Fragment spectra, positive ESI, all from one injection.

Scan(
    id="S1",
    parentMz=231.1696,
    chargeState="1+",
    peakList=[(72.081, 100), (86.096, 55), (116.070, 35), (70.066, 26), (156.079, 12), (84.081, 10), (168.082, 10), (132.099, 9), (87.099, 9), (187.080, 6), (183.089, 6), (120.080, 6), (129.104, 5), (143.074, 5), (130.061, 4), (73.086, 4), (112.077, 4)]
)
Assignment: Likely formula C11H22N2O3 ([M+H]+, ion C11H23N2O3+). Likely class: Carboxylic acids and derivatives. Retention time: 0.9 min.

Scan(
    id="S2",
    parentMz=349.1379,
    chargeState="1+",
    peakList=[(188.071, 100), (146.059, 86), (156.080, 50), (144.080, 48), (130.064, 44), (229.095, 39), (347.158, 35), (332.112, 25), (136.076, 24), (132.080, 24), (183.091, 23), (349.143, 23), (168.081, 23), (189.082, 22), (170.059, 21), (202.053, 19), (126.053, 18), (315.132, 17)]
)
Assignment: Ion formula C17H21N2O6+; adduct and structure open. Retention time: 0.9 min.

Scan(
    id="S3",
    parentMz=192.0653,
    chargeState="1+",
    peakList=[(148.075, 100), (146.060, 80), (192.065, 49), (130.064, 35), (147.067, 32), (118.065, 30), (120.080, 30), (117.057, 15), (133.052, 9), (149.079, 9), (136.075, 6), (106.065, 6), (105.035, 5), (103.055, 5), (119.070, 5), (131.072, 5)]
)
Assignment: Ion formula C10H10NO3+; adduct and structure open. Retention time: 0.9 min.

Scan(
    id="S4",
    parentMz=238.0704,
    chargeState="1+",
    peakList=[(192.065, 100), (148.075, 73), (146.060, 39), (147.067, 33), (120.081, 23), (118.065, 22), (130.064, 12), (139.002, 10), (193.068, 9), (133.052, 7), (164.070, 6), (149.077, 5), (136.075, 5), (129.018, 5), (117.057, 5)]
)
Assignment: Ion formula C11H12NO5+; adduct and structure open. Retention time: 0.9 min.

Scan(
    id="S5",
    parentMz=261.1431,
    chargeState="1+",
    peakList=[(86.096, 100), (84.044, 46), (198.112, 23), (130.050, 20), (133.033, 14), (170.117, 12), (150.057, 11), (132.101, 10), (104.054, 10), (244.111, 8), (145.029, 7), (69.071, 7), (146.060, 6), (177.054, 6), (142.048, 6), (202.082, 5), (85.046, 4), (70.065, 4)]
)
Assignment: Likely formula C11H20N2O5 ([M+H]+, ion C11H21N2O5+). Likely class: Carboxylic acids and derivatives. Retention time: 1.0 min.
Structure candidates for C11H20N2O5 [M+H]+, most likely first: gamma-Glutamylleucine, CC(C)CC(NC(=O)CCC(N)C(=O)O)C(=O)O, p=10%; gamma-Glu-Ile, CCC(C)C(NC(=O)CCC(N)C(=O)O)C(=O)O, p=6%; something else, p=84%

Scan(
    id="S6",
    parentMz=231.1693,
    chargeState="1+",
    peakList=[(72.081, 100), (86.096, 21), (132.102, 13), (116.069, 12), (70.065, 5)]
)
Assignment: Ion formula C11H23N2O3+; adduct and structure open. Likely class: Carboxylic acids and derivatives. Retention time: 1.2 min.

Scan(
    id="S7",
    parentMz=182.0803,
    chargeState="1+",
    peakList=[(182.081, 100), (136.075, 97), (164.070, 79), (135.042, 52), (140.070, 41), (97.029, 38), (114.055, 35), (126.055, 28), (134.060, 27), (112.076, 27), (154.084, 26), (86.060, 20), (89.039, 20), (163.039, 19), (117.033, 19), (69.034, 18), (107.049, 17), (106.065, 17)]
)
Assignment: Ion formula C9H12NO3+; adduct and structure open. Retention time: 1.2 min.

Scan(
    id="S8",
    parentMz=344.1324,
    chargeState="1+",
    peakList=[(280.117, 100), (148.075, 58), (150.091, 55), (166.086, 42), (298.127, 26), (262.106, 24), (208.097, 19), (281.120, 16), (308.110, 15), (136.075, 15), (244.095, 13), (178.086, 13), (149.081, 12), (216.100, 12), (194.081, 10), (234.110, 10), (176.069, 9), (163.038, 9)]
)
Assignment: Likely formula C15H21NO8 ([M+H]+, ion C15H22NO8+). Retention time: 1.3 min.

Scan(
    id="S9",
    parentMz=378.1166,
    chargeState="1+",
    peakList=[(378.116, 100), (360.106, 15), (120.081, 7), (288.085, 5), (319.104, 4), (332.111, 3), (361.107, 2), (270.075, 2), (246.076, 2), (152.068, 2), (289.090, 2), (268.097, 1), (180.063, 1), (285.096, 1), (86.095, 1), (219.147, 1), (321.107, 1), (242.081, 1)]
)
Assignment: Ion formula C18H20NO8+; adduct and structure open. Retention time: 1.3 min.

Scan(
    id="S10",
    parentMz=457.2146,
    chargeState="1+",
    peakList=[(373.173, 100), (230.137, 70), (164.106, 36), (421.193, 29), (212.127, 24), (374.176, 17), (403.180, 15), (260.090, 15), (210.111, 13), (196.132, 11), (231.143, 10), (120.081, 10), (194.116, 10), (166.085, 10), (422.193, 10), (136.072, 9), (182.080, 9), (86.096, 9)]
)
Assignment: Likely formula C21H32N2O9 ([M+H]+, ion C21H33N2O9+). Likely class: Carboxylic acids and derivatives. Retention time: 1.4 min.

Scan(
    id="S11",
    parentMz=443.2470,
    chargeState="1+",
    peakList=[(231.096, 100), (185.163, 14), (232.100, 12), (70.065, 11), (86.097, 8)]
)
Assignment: Likely formula C20H34N4O7 ([M+H]+, ion C20H35N4O7+). Retention time: 1.4 min.
Structure candidates for C20H34N4O7 [M+H]+, most likely first: CCC(C)C(N)C(=O)NC(C(=O)N1CCCC1C(=O)NC(CC(=O)O)C(=O)O)C(C)C (in silico), p=7%; CC(C)CC(N)C(=O)NC(C(=O)N1CCCC1C(=O)NC(CC(=O)O)C(=O)O)C(C)C (in silico), p=6%; something else, p=87%

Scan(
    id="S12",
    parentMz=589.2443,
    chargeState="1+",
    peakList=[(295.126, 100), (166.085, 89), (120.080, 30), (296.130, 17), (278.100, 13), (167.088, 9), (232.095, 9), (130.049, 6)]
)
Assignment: Ion formula C28H37N4O10+; adduct and structure open. Likely class: Carboxylic acids and derivatives. Retention time: 1.5 min.

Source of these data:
Source given for the study: food metagenome
MS platform: maXis
Method: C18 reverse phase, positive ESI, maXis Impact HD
Extract: ethanol-water
Material: food
Data set: GFOP - Food - Plate1-26;28
